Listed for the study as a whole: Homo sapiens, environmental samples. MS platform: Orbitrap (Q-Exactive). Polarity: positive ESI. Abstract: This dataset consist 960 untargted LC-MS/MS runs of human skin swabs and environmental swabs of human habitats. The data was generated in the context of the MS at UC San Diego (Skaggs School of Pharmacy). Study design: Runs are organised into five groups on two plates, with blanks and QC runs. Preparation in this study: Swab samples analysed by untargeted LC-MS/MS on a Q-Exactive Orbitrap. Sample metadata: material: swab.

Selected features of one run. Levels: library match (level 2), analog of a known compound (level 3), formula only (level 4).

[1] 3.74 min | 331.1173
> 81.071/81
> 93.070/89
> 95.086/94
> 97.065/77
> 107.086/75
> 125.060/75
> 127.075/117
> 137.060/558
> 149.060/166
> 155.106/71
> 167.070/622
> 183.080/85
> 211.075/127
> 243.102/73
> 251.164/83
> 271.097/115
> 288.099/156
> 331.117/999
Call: The ion is C18H19O6+.
Assigned peaks: 81.071 C6H9+; 93.070 C7H9+; 95.086 C7H11+; 97.065 C6H9O+; 107.086 C8H11+; 125.060 C7H9O2+; 127.075 C7H11O2+; 137.060 C8H9O2+ (loss of C10H10O4); 149.060 C9H9O2+ (loss of C9H10O4); 167.070 C9H11O3+ (loss of C9H8O3); 183.080 C13H11O+ (loss of C5H8O5); 211.075 C14H11O2+ (loss of C4H8O4); 243.102 C15H15O3+ (loss of C3H4O3); 271.097 C16H15O4+ (loss of C2H4O2); 288.099 C16H16O5+•; 331.117 C18H19O6+ (precursor)

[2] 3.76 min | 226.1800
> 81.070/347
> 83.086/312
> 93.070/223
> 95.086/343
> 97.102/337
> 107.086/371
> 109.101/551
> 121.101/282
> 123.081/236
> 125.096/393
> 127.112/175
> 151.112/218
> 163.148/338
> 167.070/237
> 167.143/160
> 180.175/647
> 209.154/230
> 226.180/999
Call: The ion is C13H24NO2+.
Assigned peaks: 81.070 C6H9+ (loss of C7H15NO2); 83.086 C6H11+ (loss of C7H13NO2); 93.070 C7H9+ (loss of C6H15NO2); 95.086 C7H11+ (loss of C6H13NO2); 97.102 C7H13+ (loss of C6H11NO2); 107.086 C8H11+ (loss of C5H13NO2); 109.101 C8H13+ (loss of C5H11NO2); 121.101 C9H13+ (loss of C4H11NO2); 127.112 C8H15O+ (loss of C5H9NO); 151.112 C10H15O+ (loss of C3H9NO); 163.148 C12H19+ (loss of CH5NO2); 167.143 C11H19O+ (loss of C2H5NO); 180.175 C12H22N+ (loss of CH2O2); 209.154 C13H21O2+ (loss of NH3); 226.180 C13H24NO2+ (precursor)

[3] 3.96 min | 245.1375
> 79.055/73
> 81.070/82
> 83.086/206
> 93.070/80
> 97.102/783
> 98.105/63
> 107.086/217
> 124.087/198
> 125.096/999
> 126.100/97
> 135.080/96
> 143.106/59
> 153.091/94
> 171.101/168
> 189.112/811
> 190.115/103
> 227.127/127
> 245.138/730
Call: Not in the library, but it fragments like Diethyl 2-methyl-3-oxosuccinate (CCOC(=O)C(=O)C(C)C(=O)OCC) offset by +42.0470 = +C3H6. That gives C12H20O5 ([M+H]+). The link is tentative.
Assigned peaks: 79.055 C6H7+ (loss of C6H14O5); 81.070 C6H9+ (loss of C6H12O5); 83.086 C6H11+ (loss of C6H10O5); 93.070 C7H9+ (loss of C5H12O5); 97.102 C7H13+ (loss of C5H8O5); 107.086 C8H11+ (loss of C4H10O5); 135.080 C9H11O+ (loss of C3H10O4); 153.091 C9H13O2+ (loss of C3H8O3); 171.101 C9H15O3+ (loss of C3H6O2); 189.112 C9H17O4+ (loss of C3H4O); 245.138 C12H21O5+ (precursor)

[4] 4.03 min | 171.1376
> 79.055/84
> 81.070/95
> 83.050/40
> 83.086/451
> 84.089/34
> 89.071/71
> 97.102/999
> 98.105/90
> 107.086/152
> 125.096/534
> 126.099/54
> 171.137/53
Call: The ion is C10H19O2+. Likely class: Fatty Acyls. Possibly formed in the source.
Assigned peaks: 79.055 C6H7+ (loss of C4H12O2); 81.070 C6H9+ (loss of C4H10O2); 83.086 C6H11+ (loss of C4H8O2); 97.102 C7H13+ (loss of C3H6O2); 107.086 C8H11+ (loss of C2H8O2); 171.137 C10H19O2+ (precursor)

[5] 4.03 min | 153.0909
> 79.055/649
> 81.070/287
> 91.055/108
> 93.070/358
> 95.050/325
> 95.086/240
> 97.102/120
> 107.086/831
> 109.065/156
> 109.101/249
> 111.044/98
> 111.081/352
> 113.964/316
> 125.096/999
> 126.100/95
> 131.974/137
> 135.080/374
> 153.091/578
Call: The ion is C9H13O2+. Possibly formed in the source.
Assigned peaks: 79.055 C6H7+ (loss of C3H6O2); 81.070 C6H9+ (loss of C3H4O2); 91.055 C7H7+ (loss of C2H6O2); 93.070 C7H9+ (loss of C2H4O2); 95.050 C6H7O+ (loss of C3H6O); 95.086 C7H11+ (loss of C2H2O2); 97.102 C7H13+ (loss of C2O2); 107.086 C8H11+ (loss of CH2O2); 109.065 C7H9O+ (loss of C2H4O); 109.101 C8H13+ (loss of CO2); 111.044 C6H7O2+ (loss of C3H6); 111.081 C7H11O+ (loss of C2H2O); 135.080 C9H11O+ (loss of H2O); 153.091 C9H13O2+ (precursor)

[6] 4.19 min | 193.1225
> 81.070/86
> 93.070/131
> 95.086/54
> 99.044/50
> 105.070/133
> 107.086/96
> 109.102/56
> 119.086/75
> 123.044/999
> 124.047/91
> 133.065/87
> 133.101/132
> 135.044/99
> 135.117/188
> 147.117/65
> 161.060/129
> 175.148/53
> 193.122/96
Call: The ion is C12H17O2+.
Assigned peaks: 81.070 C6H9+ (loss of C6H8O2); 93.070 C7H9+ (loss of C5H8O2); 95.086 C7H11+ (loss of C5H6O2); 99.044 C5H7O2+ (loss of C7H10); 105.070 C8H9+ (loss of C4H8O2); 107.086 C8H11+ (loss of C4H6O2); 109.102 C8H13+ (loss of C4H4O2); 119.086 C9H11+ (loss of C3H6O2); 123.044 C7H7O2+ (loss of C5H10); 133.065 C9H9O+ (loss of C3H8O); 133.101 C10H13+ (loss of C2H4O2); 135.044 C8H7O2+ (loss of C4H10); 135.117 C10H15+ (loss of C2H2O2); 147.117 C11H15+ (loss of CH2O2); 193.122 C12H17O2+ (precursor)

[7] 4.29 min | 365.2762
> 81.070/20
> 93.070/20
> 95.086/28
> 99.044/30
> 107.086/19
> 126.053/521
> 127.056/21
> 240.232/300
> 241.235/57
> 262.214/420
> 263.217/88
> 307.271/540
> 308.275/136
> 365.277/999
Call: [M+Na]+ of C19H38N2O3: Lauramidopropyl betaine, CCCCCCCCCCCC(=O)NCCC[N+](C)(C)CC(=O)[O-], or an isomer much like it. Likely class: Carboxylic acids and derivatives.
Assigned peaks: 95.086 C7H11+; 99.044 C5H7O2+; 126.053 C4H9NNaO2+; 240.232 C15H30NO+ (loss of C4H8NNaO2); 262.214 C15H29NNaO+ (loss of C4H9NO2); 307.271 C17H36N2NaO+ (loss of C2H2O2); 365.277 C19H38N2NaO3+ (precursor)
Structure candidates for C19H38N2O3 [M+Na]+, most likely first: Lauramidopropyl betaine, CCCCCCCCCCCC(=O)NCCC[N+](C)(C)CC(=O)[O-] 90%; other 10%

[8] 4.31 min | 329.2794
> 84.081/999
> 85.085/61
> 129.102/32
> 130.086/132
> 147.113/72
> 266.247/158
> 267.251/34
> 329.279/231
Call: [M+H]+ of Lauroyl Lysine (C18H36N2O3); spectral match. CCCCCCCCCCCC(=O)NCCCCC(N)C(=O)O Could also be Lys-C12:0. Compound class: Carboxylic acids and derivatives.
Assigned peaks: 84.081 C5H10N+; 129.102 C6H13N2O+; 130.086 C6H12NO2+ (loss of C12H25NO); 147.113 C6H15N2O2+ (loss of C12H22O); 266.247 C17H32NO+ (loss of CH5NO2); 329.279 C18H37N2O3+ (precursor)

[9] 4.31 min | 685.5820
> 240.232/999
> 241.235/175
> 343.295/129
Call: The ion is C38H77N4O6+.
Assigned peaks: 240.232 C15H30NO+; 343.295 C19H39N2O3+
Structure candidates for C19H38N2O3 [2M+H]+, most likely first: Lauramidopropyl betaine, CCCCCCCCCCCC(=O)NCCC[N+](C)(C)CC(=O)[O-] 30%; other 70%

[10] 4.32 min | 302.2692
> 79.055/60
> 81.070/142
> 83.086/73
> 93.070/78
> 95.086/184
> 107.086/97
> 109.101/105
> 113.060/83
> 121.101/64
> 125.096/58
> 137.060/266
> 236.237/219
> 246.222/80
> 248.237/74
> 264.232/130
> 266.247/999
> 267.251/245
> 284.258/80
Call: C17H36NO3+; most likely C17H35NO3 as [M+H]+. No structure assigned.
Assigned peaks: 79.055 C6H7+; 81.070 C6H9+; 83.086 C6H11+; 93.070 C7H9+; 95.086 C7H11+; 107.086 C8H11+ (loss of C9H25NO3); 109.101 C8H13+ (loss of C9H23NO3); 113.060 C6H9O2+ (loss of C11H27NO); 121.101 C9H13+ (loss of C8H23NO3); 236.237 C16H30N+ (loss of CH6O3); 248.237 C17H30N+ (loss of 3 H2O); 266.247 C17H32NO+ (loss of 2 H2O); 284.258 C17H34NO2+ (loss of H2O)

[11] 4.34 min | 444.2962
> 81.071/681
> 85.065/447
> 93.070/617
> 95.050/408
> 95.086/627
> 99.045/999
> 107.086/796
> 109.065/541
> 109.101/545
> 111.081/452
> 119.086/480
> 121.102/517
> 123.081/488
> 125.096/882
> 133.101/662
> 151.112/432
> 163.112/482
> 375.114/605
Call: The ion is C23H42NO7+.
Assigned peaks: 81.071 C6H9+; 85.065 C5H9O+; 93.070 C7H9+; 95.050 C6H7O+; 95.086 C7H11+; 99.045 C5H7O2+; 107.086 C8H11+; 109.065 C7H9O+; 109.101 C8H13+; 111.081 C7H11O+; 119.086 C9H11+; 121.102 C9H13+; 133.101 C10H13+; 151.112 C10H15O+; 163.112 C11H15O+

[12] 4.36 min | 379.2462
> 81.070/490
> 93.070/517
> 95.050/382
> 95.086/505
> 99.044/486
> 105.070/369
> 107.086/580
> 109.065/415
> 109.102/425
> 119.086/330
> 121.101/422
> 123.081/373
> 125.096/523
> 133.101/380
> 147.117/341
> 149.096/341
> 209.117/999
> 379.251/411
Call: The ion is C22H35O5+.
Assigned peaks: 81.070 C6H9+; 93.070 C7H9+; 95.050 C6H7O+; 95.086 C7H11+; 99.044 C5H7O2+; 105.070 C8H9+; 107.086 C8H11+; 109.065 C7H9O+; 109.102 C8H13+; 119.086 C9H11+; 121.101 C9H13+; 133.101 C10H13+; 147.117 C11H15+; 149.096 C10H13O+; 209.117 C12H17O3+ (loss of C10H18O2); 379.251 C22H35O5+ (precursor)

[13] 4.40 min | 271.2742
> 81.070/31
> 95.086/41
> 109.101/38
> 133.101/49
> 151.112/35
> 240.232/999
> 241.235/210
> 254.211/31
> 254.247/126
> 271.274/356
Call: C16H35N2O+; most likely C16H34N2O as [M+H]+. No structure assigned.
Assigned peaks: 95.086 C7H11+ (loss of C9H24N2O); 133.101 C10H13+ (loss of C6H22N2O); 240.232 C15H30NO+ (loss of CH5N); 254.247 C16H32NO+ (loss of NH3); 271.274 C16H35N2O+ (precursor)
Structure candidates for C16H34N2O [M+H]+, most likely first: N-[3-(methylamino)propyl]dodecanamide, CCCCCCCCCCCC(=O)NCCCNC 25%; other 75%

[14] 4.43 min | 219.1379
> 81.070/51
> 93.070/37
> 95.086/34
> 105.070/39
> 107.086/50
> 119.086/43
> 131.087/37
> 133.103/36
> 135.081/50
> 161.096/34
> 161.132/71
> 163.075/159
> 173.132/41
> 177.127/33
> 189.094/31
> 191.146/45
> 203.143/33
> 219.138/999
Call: The ion is C14H19O2+.
Assigned peaks: 81.070 C6H9+ (loss of C8H10O2); 93.070 C7H9+ (loss of C7H10O2); 95.086 C7H11+ (loss of C7H8O2); 105.070 C8H9+ (loss of C6H10O2); 107.086 C8H11+ (loss of C6H8O2); 119.086 C9H11+ (loss of C5H8O2); 135.081 C9H11O+ (loss of C5H8O); 161.096 C11H13O+ (loss of C3H6O); 161.132 C12H17+ (loss of C2H2O2); 163.075 C10H11O2+ (loss of C4H8); 173.132 C13H17+ (loss of CH2O2); 177.127 C12H17O+ (loss of C2H2O); 219.138 C14H19O2+ (precursor)

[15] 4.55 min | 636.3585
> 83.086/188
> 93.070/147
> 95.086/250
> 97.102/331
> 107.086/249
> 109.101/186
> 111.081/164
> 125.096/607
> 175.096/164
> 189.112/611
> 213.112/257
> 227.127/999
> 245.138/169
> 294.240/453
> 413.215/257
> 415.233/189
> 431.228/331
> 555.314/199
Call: C30H54NO13+; most likely C30H50O13 as [M+NH4]+. No structure assigned.
Assigned peaks: 83.086 C6H11+; 93.070 C7H9+; 95.086 C7H11+; 97.102 C7H13+; 107.086 C8H11+; 109.101 C8H13+; 111.081 C7H11O+; 175.096 C8H15O4+; 189.112 C9H17O4+; 213.112 C11H17O4+; 227.127 C12H19O4+; 245.138 C12H21O5+; 415.233 C21H35O8+; 431.228 C21H35O9+

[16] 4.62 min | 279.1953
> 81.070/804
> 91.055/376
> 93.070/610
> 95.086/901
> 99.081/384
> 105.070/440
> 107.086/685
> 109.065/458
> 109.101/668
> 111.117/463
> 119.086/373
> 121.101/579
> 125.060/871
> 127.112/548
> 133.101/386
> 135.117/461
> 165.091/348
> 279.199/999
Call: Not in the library, but it fragments like b-Caryophyllene oxide (C=C1CCC2OC2(C)CCC2C1CC2(C)C) offset by +58.0055 = +C2H2O2. That gives C17H26O3 ([M+H]+). The formula is firmer than the structure.
Assigned peaks: 81.070 C6H9+ (loss of C11H18O3); 91.055 C7H7+ (loss of C10H20O3); 93.070 C7H9+ (loss of C10H18O3); 95.086 C7H11+ (loss of C10H16O3); 105.070 C8H9+ (loss of C9H18O3); 107.086 C8H11+ (loss of C9H16O3); 109.065 C7H9O+ (loss of C10H18O2); 109.101 C8H13+ (loss of C9H14O3); 119.086 C9H11+ (loss of C8H16O3); 121.101 C9H13+ (loss of C8H14O3); 125.060 C7H9O2+ (loss of C10H18O); 133.101 C10H13+ (loss of C7H14O3); 135.117 C10H15+ (loss of C7H12O3); 165.091 C10H13O2+ (loss of C7H14O); 279.199 C17H27O3+ (precursor)

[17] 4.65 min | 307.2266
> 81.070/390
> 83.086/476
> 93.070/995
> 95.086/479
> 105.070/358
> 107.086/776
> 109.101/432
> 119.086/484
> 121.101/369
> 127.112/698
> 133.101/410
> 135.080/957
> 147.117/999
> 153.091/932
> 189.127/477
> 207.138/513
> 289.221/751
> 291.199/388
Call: C19H31O3+; most likely C19H30O3 as [M+H]+. No structure assigned.
Assigned peaks: 81.070 C6H9+; 83.086 C6H11+; 93.070 C7H9+; 95.086 C7H11+; 105.070 C8H9+; 107.086 C8H11+; 109.101 C8H13+ (loss of C11H18O3); 119.086 C9H11+ (loss of C10H20O3); 121.101 C9H13+ (loss of C10H18O3); 127.112 C8H15O+ (loss of C11H16O2); 133.101 C10H13+ (loss of C9H18O3); 135.080 C9H11O+ (loss of C10H20O2); 147.117 C11H15+ (loss of C8H16O3); 153.091 C9H13O2+ (loss of C10H18O); 189.127 C13H17O+ (loss of C6H14O2); 207.138 C13H19O2+ (loss of C6H12O)

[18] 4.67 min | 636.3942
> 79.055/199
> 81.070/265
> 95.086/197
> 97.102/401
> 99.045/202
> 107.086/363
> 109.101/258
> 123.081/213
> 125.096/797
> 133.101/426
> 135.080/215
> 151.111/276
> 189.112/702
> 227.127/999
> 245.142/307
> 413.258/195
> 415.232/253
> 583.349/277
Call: The ion is C31H58NO12+.
Assigned peaks: 79.055 C6H7+; 81.070 C6H9+; 95.086 C7H11+; 97.102 C7H13+; 99.045 C5H7O2+; 107.086 C8H11+; 109.101 C8H13+; 133.101 C10H13+; 135.080 C9H11O+; 151.111 C10H15O+; 189.112 C9H17O4+; 227.127 C12H19O4+; 245.142 C15H19NO2+•; 415.232 C21H35O8+; 583.349 C31H51O10+ (loss of 2 H2O + NH3)

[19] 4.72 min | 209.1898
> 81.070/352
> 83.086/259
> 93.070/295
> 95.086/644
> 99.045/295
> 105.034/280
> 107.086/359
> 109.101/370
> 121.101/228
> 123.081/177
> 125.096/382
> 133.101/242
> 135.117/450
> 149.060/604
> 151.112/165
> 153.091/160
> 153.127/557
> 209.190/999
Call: The ion is C14H25O+.
Assigned peaks: 81.070 C6H9+ (loss of C8H16O); 83.086 C6H11+ (loss of C8H14O); 93.070 C7H9+ (loss of C7H16O); 95.086 C7H11+ (loss of C7H14O); 107.086 C8H11+ (loss of C6H14O); 109.101 C8H13+ (loss of C6H12O); 121.101 C9H13+ (loss of C5H12O); 135.117 C10H15+ (loss of C4H10O); 151.112 C10H15O+ (loss of C4H10); 153.127 C10H17O+ (loss of C4H8); 209.190 C14H25O+ (precursor)
Structure candidates for C14H26O2 [M+H-H2O]+, most likely first: 2,4,7,9-Tetramethyl-5-decyne-4,7-diol, CC(C)CC(C)(O)C#CC(C)(O)CC(C)C 30%; other 70%

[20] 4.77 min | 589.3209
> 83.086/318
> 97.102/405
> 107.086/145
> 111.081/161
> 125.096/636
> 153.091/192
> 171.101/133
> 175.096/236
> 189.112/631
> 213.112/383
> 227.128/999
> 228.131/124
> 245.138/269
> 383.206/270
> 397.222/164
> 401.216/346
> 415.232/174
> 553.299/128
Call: The ion is C29H49O12+. Likely class: Glycerolipids.
Assigned peaks: 83.086 C6H11+; 97.102 C7H13+; 107.086 C8H11+; 111.081 C7H11O+; 153.091 C9H13O2+; 171.101 C9H15O3+; 175.096 C8H15O4+; 189.112 C9H17O4+; 213.112 C11H17O4+; 227.128 C12H19O4+; 245.138 C12H21O5+; 383.206 C20H31O7+; 397.222 C21H33O7+ (loss of C8H16O5); 401.216 C20H33O8+ (loss of C9H16O4); 415.232 C21H35O8+ (loss of C8H14O4); 553.299 C29H45O10+ (loss of 2 H2O)

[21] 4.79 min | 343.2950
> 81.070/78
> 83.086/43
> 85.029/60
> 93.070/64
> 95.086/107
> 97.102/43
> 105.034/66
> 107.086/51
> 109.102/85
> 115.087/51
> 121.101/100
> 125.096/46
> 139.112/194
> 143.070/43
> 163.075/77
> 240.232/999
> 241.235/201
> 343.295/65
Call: The ion is C19H39N2O3+.
Assigned peaks: 81.070 C6H9+; 83.086 C6H11+; 85.029 C4H5O2+; 93.070 C7H9+; 95.086 C7H11+; 97.102 C7H13+; 105.034 C7H5O+; 107.086 C8H11+; 109.102 C8H13+; 115.087 C5H11N2O+; 121.101 C9H13+; 139.112 C9H15O+; 143.070 C7H11O3+; 163.075 C10H11O2+ (loss of C9H28N2O); 240.232 C15H30NO+ (loss of C4H9NO2); 343.295 C19H39N2O3+ (precursor)

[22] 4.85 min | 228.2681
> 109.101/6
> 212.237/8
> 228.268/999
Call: The ion is C15H34N+. Likely class: Organonitrogen compounds.
Assigned peaks: 212.237 C14H30N+ (loss of CH4); 228.268 C15H34N+ (precursor)

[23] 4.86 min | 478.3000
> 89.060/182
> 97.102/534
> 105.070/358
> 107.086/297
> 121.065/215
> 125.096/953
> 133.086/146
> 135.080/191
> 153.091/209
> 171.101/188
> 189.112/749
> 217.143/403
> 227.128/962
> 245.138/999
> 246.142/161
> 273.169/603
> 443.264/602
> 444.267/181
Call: C23H44NO9+; most likely C23H40O9 as [M+NH4]+. No structure assigned. Likely class: Glycerolipids.
Assigned peaks: 89.060 C4H9O2+; 97.102 C7H13+; 105.070 C8H9+; 107.086 C8H11+; 121.065 C8H9O+; 133.086 C6H13O3+; 135.080 C9H11O+; 153.091 C9H13O2+; 171.101 C9H15O3+; 189.112 C9H17O4+; 217.143 C11H21O4+; 227.128 C12H19O4+; 245.138 C12H21O5+; 273.169 C14H25O5+; 443.264 C23H39O8+ (loss of H2O + NH3)
Structure candidates for C23H40O9 [M+NH4]+, most likely first: CCOC(=O)CCCCCCCC(=O)OCC(O)COC(=O)CCCCCCCC(=O)O (in silico) 8%; CCOC(=O)CCCCCCCC(=O)OCC(CO)OC(=O)CCCCCCCC(=O)O (in silico) 6%; CCOC(=O)CCCCCCCC(=O)OC(CO)COC(=O)CCCCCCCC(=O)O (in silico) 3%; other 83%

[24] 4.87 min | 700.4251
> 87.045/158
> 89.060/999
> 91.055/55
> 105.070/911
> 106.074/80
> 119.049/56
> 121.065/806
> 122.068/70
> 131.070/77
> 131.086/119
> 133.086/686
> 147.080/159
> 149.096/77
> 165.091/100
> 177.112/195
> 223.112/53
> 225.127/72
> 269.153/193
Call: C36H62NO12+; most likely C36H58O12 as [M+NH4]+. No structure assigned.
Assigned peaks: 87.045 C4H7O2+; 89.060 C4H9O2+; 91.055 C7H7+; 105.070 C8H9+; 119.049 C8H7O+; 121.065 C8H9O+; 131.070 C6H11O3+; 131.086 C10H11+; 133.086 C6H13O3+; 147.080 C10H11O+; 149.096 C10H13O+; 165.091 C10H13O2+; 177.112 C8H17O4+; 223.112 C16H15O+; 225.127 C16H17O+; 269.153 C18H21O2+

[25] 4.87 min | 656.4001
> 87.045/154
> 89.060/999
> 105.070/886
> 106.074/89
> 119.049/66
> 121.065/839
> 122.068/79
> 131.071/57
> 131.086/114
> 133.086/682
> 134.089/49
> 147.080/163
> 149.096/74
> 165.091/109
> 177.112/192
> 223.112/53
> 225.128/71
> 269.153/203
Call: C34H58NO11+; most likely C34H54O11 as [M+NH4]+. No structure assigned.
Assigned peaks: 87.045 C4H7O2+; 89.060 C4H9O2+; 105.070 C8H9+; 119.049 C8H7O+; 121.065 C8H9O+; 131.071 C6H11O3+; 131.086 C10H11+; 133.086 C6H13O3+; 147.080 C10H11O+; 149.096 C10H13O+; 165.091 C10H13O2+; 177.112 C8H17O4+; 223.112 C16H15O+; 225.128 C16H17O+; 269.153 C18H21O2+
Structure candidates for C34H54O11 [M+NH4]+, most likely first: CC(c1ccccc1)c1ccc(OCCOCCOCCOCCOCCOCCOCCOCCOCCOCCO)cc1 (in silico) 8%; CC(c1ccccc1)c1ccccc1OCCOCCOCCOCCOCCOCCOCCOCCOCCOCCO (in silico) 3%; other 89%

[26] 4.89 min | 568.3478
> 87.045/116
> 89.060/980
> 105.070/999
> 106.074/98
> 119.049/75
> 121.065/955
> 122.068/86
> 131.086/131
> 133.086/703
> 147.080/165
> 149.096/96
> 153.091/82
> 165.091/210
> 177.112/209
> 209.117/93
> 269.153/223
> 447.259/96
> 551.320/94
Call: The ion is C30H50NO9+.
Assigned peaks: 87.045 C4H7O2+; 89.060 C4H9O2+; 105.070 C8H9+; 119.049 C8H7O+; 121.065 C8H9O+; 131.086 C10H11+; 133.086 C6H13O3+; 147.080 C10H11O+; 149.096 C10H13O+; 153.091 C9H13O2+; 165.091 C10H13O2+; 177.112 C8H17O4+; 209.117 C12H17O3+; 269.153 C18H21O2+; 447.259 C22H39O9+ (loss of C8H11N)

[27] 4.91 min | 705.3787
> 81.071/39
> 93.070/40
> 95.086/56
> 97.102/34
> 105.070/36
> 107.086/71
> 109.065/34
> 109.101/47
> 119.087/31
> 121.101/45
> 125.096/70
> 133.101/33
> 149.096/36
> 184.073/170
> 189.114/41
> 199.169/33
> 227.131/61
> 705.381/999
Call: Formula only (level 4): C43H49FN4O4, [M+H]+.
Assigned peaks: 81.071 C6H9+; 95.086 C7H11+; 97.102 C7H13+; 109.065 C7H9O+; 109.101 C8H13+; 119.087 C6H12FO+; 121.101 C9H13+; 133.101 C10H13+; 149.096 C10H13O+; 184.073 C4H11FN3O4+; 199.169 C12H23O2+; 227.131 C10H16FN4O+; 705.381 C43H50FN4O4+ (precursor)

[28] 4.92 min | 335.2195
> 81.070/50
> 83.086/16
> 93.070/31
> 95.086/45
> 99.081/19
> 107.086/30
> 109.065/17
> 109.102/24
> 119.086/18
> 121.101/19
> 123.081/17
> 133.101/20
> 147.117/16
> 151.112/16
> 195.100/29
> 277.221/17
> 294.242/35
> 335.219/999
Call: The ion is C18H32NaO4+.
Assigned peaks: 81.070 C6H9+; 83.086 C6H11+; 93.070 C7H9+; 95.086 C7H11+; 99.081 C6H11O+; 107.086 C8H11+; 109.065 C7H9O+; 109.102 C8H13+; 119.086 C9H11+; 121.101 C9H13+; 133.101 C10H13+; 147.117 C11H15+ (loss of C7H17NaO4); 151.112 C10H15O+ (loss of C8H17NaO3); 195.100 C9H16NaO3+ (loss of C9H16O); 335.219 C18H32NaO4+ (precursor)

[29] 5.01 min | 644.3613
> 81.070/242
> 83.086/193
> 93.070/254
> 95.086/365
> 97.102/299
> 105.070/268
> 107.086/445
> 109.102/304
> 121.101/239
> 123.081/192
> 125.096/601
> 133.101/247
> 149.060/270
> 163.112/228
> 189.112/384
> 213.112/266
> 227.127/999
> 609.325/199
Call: The ion is C30H55NNaO12+. This ion alone may not settle the call.
Assigned peaks: 81.070 C6H9+; 83.086 C6H11+; 93.070 C7H9+; 95.086 C7H11+; 97.102 C7H13+; 105.070 C8H9+; 107.086 C8H11+; 109.102 C8H13+; 121.101 C9H13+; 133.101 C10H13+; 149.060 C9H9O2+; 163.112 C11H15O+; 189.112 C9H17O4+; 213.112 C11H17O4+; 227.127 C12H19O4+
